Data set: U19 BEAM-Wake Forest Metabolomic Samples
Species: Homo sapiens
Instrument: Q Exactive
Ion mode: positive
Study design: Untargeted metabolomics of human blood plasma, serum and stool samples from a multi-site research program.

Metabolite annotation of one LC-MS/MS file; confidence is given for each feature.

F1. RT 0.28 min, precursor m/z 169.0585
large (above 40% of base peak): 124.0872 / 151.0480 [C5H8N2NaO2+ (loss of H2O)] / 152.0320 [C5H7NNaO3+ (loss of NH3)]
medium (10-40%): 96.0683 / 109.0762 / 169.0585 [precursor]
small (below 10%): 97.0761 / 125.0713 / 126.1029 / 152.0513
ID: [M+Na]+ of C5H10N2O3: Glutamine, NC(=O)CCC(N)C(=O)O. Likely class: Carboxylic acids and derivatives. (p = 0.94).
Structure candidates for C5H10N2O3 [M+Na]+, most likely first: Glutamine, NC(=O)CCC(N)C(=O)O: 0.94; other: 0.06

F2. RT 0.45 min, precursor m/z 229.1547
large (above 40% of base peak): 229.1548 [precursor]
medium (10-40%): 70.0655 [C4H8N+ (loss of C7H13NO3)] / 84.0808 [C5H10N+ (loss of C6H11NO3)] / 85.0285 [C4H5O2+ (loss of C7H16N2O)] / 142.0866 [C7H12NO2+ (loss of C4H9NO)] / 161.0186 / 185.0967
small (below 10%): 60.0812 [C3H10N+ (loss of C8H11NO3)] / 162.0215 / 171.0656
ID: The ion is C11H21N2O3+. (p = 0.92)

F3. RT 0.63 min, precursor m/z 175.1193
large (above 40% of base peak): 60.0561 / 70.0655 [C4H8N+ (loss of C2H7N3O2)] / 116.0709 [C5H10NO2+ (loss of CH5N3)] / 175.1193 [precursor]
medium (10-40%): 106.9921 / 113.0599 / 125.0029 / 130.0979 [C5H12N3O+ (loss of CH3NO)] / 158.0925 [C6H12N3O2+ (loss of NH3)] / 159.0654
ID: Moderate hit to Arginine, NC(=N)NCCCC(N)C(=O)O; C6H14N4O2 as [M+H]+. The formula is firmer than the structure. (Organic acids and derivatives > Carboxylic acids and derivatives)

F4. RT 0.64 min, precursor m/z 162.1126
large (above 40% of base peak): 162.1126 [precursor]
medium (10-40%): 60.0813 [C3H10N+ (loss of C4H6O3)] / 103.0391 [C4H7O3+ (loss of C3H9N)] / 139.9826
small (below 10%): 80.9453 / 84.9599 / 85.0286 [C4H5O2+ (loss of C3H11NO)] / 102.0915 [C5H12NO+ (loss of C2H4O2)] / 116.9664 / 117.0549 [C5H9O3+ (loss of C2H7N)]
ID: The ion is C7H16NO3+. (p = 1.00)

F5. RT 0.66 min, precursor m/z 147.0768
large (above 40% of base peak): 84.0446 [C4H6NO+ (loss of CH5NO2)] / 84.0809 / 130.0503 [C5H8NO3+ (loss of NH3)]
medium (10-40%): 130.0867
small (below 10%): 58.0656 [C3H8N+ (loss of C2H3NO3)] / 76.0760 [C3H10NO+ (loss of C2HNO2)] / 100.1122 / 101.0711 [C4H9N2O+ (loss of CH2O2)] / 102.0551 [C4H8NO2+ (loss of CH3NO)] / 147.0768 [precursor]
ID: [M+H]+ of C5H10N2O3: Glutamine, NC(=O)CCC(N)C(=O)O. Likely class: Carboxylic acids and derivatives. (p = 0.95).
Structure candidates for C5H10N2O3 [M+H]+, most likely first: Glutamine, NC(=O)CCC(N)C(=O)O: 0.95; other: 0.05

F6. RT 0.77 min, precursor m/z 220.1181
large (above 40% of base peak): 139.0758 [C8H11O2+ (loss of CH7NO3)] / 167.0705 [C9H11O3+ (loss of 2 H2O + NH3)] / 185.0814 [C9H13O4+ (loss of H2O + NH3)]
medium (10-40%): 93.0700 [C7H9+ (loss of C2H9NO5)] / 111.0807 [C7H11O+ (loss of C2H7NO4)] / 163.0343
small (below 10%): 84.9599 / 90.9767 / 140.0792 / 149.0601 [C9H9O2+ (loss of H9NO3)]
ID: Ion C9H18NO5+, likely [M+NH4]+ of C9H14O5; structure open. (p = 0.97).
Structure candidates for C9H14O5 [M+NH4]+, most likely first: 4-oxononanedioic acid, O=C(O)CCCCC(=O)CCC(=O)O: 0.08; 5-oxononanedioic acid, O=C(O)CCCC(=O)CCCC(=O)O: 0.05; other: 0.87

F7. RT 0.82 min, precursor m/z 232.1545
large (above 40% of base peak): 85.0285 [C4H5O2+ (loss of C7H17NO2)]
medium (10-40%): 84.0810 [C5H10N+ (loss of C6H12O4)] / 164.9205 / 173.0813 [C8H13O4+ (loss of C3H9N)] / 188.0746 / 232.1545 [precursor]
small (below 10%): 60.0813 [C3H10N+ (loss of C8H12O4)] / 142.0690 / 185.0966 / 186.0996
ID: CAR 4:0, C11H21NO4, [M+H]+; acylcarnitine by its class-specific fragments.

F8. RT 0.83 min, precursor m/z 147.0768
large (above 40% of base peak): 84.0446 [C4H6NO+ (loss of CH5NO2)] / 84.0809 / 130.0503 [C5H8NO3+ (loss of NH3)]
medium (10-40%): 102.0551 [C4H8NO2+ (loss of CH3NO)] / 130.0867
small (below 10%): 89.9399 / 101.0711 [C4H9N2O+ (loss of CH2O2)] / 130.0083 / 130.9670 / 147.0766 [precursor]
ID: [M+H]+ of C5H10N2O3: Glutamine, NC(=O)CCC(N)C(=O)O. Likely class: Carboxylic acids and derivatives. (p = 0.94).
Structure candidates for C5H10N2O3 [M+H]+, most likely first: Glutamine, NC(=O)CCC(N)C(=O)O: 0.94; other: 0.06
